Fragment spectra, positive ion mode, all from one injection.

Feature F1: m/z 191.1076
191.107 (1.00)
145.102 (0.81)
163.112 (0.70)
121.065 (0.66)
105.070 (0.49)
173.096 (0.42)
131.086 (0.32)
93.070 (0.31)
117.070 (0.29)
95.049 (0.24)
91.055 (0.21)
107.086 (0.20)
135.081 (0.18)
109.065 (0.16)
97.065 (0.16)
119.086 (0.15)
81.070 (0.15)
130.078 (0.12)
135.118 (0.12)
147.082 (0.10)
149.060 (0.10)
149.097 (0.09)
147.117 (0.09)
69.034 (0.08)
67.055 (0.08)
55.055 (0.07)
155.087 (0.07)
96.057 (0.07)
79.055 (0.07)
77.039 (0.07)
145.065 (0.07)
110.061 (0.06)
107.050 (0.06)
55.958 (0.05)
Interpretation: The ion is C12H15O2+. Estimated probability 1.00. Retention 4.6 min.

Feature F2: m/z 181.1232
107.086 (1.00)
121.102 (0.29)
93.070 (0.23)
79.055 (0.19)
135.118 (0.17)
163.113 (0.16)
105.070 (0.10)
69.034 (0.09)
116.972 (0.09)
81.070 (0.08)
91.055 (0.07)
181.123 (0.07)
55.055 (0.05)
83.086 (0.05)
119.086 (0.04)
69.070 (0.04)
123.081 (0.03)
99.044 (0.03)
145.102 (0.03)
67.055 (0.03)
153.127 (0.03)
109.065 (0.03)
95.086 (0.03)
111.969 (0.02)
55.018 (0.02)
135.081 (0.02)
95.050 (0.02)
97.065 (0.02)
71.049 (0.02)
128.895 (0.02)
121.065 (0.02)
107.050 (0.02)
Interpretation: The ion is C11H17O2+. Estimated probability 1.00. Retention 4.6 min.

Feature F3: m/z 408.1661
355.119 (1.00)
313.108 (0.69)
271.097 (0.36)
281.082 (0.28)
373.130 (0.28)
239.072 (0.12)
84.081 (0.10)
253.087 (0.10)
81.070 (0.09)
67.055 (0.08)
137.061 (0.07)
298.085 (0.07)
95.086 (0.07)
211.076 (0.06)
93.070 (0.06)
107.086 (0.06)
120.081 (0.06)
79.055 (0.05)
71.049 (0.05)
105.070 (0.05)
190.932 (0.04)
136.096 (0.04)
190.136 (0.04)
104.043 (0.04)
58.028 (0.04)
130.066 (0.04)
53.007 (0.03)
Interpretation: Ion C20H26NO8+, likely [M+NH4]+ of C20H22O8; structure open. Estimated probability 0.96. Retention 4.6 min.
Candidates for C20H22O8 [M+NH4]+, with the chance of each: COc1cc(CCC(=O)O)cc(-c2cc(CCC(=O)O)cc(OC)c2O)c1O 19%; not listed 81%

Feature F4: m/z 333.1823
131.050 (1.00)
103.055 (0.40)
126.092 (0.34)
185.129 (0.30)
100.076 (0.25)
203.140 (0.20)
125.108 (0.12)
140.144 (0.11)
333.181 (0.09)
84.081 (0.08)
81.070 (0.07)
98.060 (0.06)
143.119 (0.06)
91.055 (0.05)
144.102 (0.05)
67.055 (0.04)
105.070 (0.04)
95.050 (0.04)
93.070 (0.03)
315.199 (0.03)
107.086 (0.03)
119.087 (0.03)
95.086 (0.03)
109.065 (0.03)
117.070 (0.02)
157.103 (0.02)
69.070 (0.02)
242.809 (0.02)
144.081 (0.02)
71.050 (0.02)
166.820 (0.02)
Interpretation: Ion C18H25N2O4+, likely [M+H]+ of C18H24N2O4; structure open. Estimated probability 0.93. Retention 4.6 min.

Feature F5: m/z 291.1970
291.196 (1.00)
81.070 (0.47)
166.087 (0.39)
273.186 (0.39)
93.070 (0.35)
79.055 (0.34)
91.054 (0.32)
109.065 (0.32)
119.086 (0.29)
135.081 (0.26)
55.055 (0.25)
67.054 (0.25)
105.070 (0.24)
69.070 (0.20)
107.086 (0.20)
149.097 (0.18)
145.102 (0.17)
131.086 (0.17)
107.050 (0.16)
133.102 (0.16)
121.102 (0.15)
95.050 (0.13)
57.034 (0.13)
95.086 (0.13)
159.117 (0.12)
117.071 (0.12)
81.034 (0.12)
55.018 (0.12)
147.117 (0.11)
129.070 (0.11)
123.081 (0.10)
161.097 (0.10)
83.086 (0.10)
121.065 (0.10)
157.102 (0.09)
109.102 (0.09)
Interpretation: The ion is C18H27O3+. Estimated probability 1.00. Retention 4.7 min.

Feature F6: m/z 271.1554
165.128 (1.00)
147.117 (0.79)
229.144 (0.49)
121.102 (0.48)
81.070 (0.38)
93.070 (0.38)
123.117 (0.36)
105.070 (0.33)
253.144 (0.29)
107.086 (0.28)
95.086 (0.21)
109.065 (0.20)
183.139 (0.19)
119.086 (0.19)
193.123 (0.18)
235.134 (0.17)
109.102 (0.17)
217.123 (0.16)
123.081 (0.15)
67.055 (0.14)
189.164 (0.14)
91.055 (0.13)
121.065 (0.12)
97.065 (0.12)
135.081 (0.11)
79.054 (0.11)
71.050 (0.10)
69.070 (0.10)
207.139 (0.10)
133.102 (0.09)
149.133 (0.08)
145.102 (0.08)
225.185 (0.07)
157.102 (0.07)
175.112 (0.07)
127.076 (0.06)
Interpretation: Ion C14H23O5+, likely [M+H]+ of C14H22O5; structure open. Estimated probability 0.89. Retention 4.8 min.

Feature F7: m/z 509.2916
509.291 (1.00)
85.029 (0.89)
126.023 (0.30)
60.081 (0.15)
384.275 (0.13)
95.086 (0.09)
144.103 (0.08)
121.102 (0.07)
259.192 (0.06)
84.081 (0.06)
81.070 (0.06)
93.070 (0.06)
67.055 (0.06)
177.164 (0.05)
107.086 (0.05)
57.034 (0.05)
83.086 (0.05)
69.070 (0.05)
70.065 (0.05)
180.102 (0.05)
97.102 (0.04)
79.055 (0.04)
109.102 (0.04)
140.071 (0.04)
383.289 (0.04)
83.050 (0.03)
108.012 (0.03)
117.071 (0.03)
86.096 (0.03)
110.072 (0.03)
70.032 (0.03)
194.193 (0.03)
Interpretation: Peaks explained: 126.023 C2H8NO3S+, 85.029 C4H5O2+. Ion C23H45N2O8S+, likely [M+H]+ of C23H44N2O8S; structure open. Estimated probability 0.97. Retention 4.9 min.
Candidates for C23H44N2O8S [M+H]+, with the chance of each: C[N+](C)(C)CC(CC(=O)[O-])OC(=O)CCCCCCCCCCCCC(=O)NCCS(=O)(=O)O (in silico) 22%; not listed 78%

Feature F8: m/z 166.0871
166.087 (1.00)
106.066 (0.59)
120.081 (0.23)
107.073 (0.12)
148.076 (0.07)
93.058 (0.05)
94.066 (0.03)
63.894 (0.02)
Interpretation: Main product ions: 148.076 C9H10NO+, 120.081 C8H10N+, 106.066 C7H8N+. The ion is C9H12NO2+. Estimated probability 1.00. Retention 4.9 min.

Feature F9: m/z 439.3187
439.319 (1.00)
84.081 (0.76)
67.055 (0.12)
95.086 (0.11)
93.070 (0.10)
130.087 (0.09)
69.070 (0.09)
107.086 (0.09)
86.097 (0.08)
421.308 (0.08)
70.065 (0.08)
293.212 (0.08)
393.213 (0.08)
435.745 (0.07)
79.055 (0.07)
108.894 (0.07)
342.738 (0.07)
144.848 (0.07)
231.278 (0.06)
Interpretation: Ion C24H43N2O5+, likely [M+H]+ of C24H42N2O5; structure open. Estimated probability 0.75. Retention 5.0 min.

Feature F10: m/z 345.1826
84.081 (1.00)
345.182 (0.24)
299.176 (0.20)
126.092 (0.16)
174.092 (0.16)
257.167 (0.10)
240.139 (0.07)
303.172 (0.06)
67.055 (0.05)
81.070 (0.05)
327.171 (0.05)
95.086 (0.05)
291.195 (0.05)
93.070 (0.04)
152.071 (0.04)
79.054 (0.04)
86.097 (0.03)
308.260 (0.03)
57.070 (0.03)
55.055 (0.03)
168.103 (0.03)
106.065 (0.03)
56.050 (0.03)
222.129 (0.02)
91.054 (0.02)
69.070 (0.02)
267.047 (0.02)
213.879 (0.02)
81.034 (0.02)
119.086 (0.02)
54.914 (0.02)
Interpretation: Assigned ions: 299.176 C18H23N2O2+, 174.092 C11H12NO+, 126.092 C7H12NO+, 84.081 C5H10N+. Ion formula probably C19H25N2O4+. Estimated probability 0.54. Retention 5.1 min.

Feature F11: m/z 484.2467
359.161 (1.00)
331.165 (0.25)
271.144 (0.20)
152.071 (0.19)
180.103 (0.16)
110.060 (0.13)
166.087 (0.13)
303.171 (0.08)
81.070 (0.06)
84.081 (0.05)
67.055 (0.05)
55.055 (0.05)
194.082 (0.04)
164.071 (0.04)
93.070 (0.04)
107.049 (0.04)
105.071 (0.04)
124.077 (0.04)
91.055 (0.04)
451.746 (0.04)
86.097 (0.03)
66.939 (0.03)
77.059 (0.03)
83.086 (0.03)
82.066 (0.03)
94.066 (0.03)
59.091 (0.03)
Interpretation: Ion C26H34N3O6+, likely [M+H]+ of C26H33N3O6; structure open. Class: Tetrapyrroles and derivatives. Estimated probability 0.90. Retention 5.2 min.

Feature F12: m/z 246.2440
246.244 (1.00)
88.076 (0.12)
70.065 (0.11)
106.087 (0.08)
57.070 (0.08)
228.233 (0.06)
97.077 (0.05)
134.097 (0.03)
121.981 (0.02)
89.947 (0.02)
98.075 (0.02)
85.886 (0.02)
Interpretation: The ion is C14H32NO2+. Estimated probability 1.00. Retention 5.3 min.

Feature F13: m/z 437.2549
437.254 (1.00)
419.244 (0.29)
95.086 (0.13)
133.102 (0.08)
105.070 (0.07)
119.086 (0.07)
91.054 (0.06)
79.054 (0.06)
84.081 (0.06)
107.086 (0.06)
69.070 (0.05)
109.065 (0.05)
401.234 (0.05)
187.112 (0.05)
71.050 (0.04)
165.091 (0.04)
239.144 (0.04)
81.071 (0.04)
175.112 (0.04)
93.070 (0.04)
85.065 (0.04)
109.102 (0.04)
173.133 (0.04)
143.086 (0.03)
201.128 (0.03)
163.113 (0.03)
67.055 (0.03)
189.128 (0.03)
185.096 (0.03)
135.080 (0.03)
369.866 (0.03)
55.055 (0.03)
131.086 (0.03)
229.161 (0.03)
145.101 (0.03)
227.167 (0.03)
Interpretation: Fragments: 419.244 C24H35O6+, 95.086 C7H11+. The ion is best explained as C24H37O7+. Retention 5.4 min.

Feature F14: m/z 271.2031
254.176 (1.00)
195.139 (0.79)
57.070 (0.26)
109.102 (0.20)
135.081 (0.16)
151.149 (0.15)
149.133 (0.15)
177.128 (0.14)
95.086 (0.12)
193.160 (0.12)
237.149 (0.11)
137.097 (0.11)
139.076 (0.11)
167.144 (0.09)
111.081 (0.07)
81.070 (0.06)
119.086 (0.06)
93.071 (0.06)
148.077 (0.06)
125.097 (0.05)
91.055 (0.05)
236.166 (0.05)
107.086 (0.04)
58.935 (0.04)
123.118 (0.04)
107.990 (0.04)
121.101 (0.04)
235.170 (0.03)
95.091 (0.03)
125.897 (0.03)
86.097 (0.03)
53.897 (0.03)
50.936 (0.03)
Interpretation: Fragment formulas: 254.176 C14H24NO3+, 195.139 C12H19O2+. Ion C14H27N2O3+, likely [M+NH4]+ of C14H23NO3; structure open. Estimated probability 0.73. Retention 5.4 min.

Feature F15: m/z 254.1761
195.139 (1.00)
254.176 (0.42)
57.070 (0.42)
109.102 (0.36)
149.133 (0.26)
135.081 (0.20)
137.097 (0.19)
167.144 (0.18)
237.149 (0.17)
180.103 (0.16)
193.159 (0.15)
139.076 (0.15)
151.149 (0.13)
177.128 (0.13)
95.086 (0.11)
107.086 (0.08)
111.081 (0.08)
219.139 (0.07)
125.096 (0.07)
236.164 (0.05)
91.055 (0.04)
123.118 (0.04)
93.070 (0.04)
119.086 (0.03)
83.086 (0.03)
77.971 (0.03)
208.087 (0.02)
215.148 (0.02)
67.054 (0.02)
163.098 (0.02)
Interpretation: Fragments: 195.139 C12H19O2+, 149.133 C11H17+, 137.097 C9H13O+, 135.081 C9H11O+, 109.102 C8H13+, 57.070 C4H9+. The ion is C14H24NO3+. Estimated probability 0.96. Retention 5.4 min.

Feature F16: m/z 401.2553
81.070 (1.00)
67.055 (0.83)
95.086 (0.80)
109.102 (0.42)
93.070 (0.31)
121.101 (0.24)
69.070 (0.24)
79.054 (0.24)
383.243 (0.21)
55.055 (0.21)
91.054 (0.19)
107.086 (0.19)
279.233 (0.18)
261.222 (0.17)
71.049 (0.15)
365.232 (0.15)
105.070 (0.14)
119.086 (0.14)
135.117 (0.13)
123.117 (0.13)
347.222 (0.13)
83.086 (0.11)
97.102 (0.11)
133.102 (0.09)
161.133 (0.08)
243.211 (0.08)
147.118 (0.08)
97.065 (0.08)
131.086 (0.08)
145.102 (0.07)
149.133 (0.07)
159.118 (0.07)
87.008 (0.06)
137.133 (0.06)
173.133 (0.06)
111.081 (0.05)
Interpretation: Ion C21H37O7+, likely [M+H]+ of C21H36O7; structure open. Estimated probability 0.73. Retention 5.5 min.

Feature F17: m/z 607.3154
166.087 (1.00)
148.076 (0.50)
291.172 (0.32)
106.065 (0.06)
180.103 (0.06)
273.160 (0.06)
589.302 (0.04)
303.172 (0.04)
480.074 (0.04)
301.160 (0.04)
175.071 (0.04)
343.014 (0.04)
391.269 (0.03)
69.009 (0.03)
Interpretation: Main product ions: 291.172 C16H23N2O3+, 166.087 C9H12NO2+, 148.076 C9H10NO+, 106.065 C7H8N+. Ion C33H43N4O7+, likely [M+H]+ of C33H42N4O7; structure open. Estimated probability 0.96. Retention 5.5 min.

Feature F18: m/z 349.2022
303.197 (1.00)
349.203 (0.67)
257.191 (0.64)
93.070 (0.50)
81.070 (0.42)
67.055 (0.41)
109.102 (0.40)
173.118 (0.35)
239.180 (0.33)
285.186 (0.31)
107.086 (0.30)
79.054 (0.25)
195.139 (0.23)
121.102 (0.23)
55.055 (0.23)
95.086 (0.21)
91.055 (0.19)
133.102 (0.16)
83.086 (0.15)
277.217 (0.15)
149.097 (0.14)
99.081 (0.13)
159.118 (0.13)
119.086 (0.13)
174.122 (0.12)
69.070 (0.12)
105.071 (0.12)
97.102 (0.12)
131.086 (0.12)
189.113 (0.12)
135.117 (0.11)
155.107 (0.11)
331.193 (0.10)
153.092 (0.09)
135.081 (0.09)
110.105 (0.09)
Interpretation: Ion C20H29O5+, likely [M+H]+ of C20H28O5; structure open. Estimated probability 0.87. Retention 5.5 min.

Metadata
Species: Mus musculus
MS platform: Q Exactive
Study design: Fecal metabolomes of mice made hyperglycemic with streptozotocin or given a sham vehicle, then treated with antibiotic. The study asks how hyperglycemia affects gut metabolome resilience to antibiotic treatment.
Material: feces
Strain: C57BL/6J
Method: Q Exactive
Title: Hyperglycemic Gut Antibiotic Resilience
Tags: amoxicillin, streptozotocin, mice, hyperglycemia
